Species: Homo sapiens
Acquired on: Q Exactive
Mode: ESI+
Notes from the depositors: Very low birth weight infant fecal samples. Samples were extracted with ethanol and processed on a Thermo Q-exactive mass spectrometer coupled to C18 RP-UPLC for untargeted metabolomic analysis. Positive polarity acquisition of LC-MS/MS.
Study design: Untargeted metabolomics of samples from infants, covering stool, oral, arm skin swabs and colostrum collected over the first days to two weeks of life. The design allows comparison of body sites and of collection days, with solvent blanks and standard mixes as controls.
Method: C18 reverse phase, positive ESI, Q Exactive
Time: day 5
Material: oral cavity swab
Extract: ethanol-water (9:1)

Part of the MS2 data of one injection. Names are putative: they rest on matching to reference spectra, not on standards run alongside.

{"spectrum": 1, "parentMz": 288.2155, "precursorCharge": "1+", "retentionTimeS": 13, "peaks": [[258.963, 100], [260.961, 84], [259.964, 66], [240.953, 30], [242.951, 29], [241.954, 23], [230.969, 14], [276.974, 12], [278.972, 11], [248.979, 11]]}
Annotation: Unassigned.

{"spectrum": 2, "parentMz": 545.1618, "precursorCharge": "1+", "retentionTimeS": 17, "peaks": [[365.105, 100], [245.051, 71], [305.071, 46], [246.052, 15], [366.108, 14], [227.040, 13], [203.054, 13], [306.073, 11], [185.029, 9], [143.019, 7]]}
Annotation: Unknown.

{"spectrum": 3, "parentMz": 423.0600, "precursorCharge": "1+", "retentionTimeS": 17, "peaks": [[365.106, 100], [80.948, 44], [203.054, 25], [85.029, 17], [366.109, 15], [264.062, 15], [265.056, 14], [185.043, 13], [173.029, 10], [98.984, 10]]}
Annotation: Not annotated.

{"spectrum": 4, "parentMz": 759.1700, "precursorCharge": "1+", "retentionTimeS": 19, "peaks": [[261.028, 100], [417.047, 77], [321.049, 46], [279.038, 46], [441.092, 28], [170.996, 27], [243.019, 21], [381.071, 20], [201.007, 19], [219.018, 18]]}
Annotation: Unassigned.

{"spectrum": 5, "parentMz": 202.1803, "precursorCharge": "1+", "retentionTimeS": 21, "peaks": [[202.180, 100, "C11H24NO2+ (precursor)"], [102.091, 50, "C5H12NO+"], [62.060, 19, "C2H8NO+"], [143.070, 3], [85.065, 3, "C5H9O+"], [103.095, 3], [123.117, 2, "C9H15+ (C2H9NO2 lost)"], [146.118, 2, "C7H16NO2+ (C4H8 lost)"], [81.070, 1, "C6H9+"], [143.034, 1]]}
Annotation: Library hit: 4-Hydroxy-1-(2-hydroxyethyl)-2,2,6,6-tetramethylpiperidine; C11H23NO2; [M+H]+; CC1(C)CC(O)CC(C)(C)N1CCO. No standard was run, so an isomer is possible.
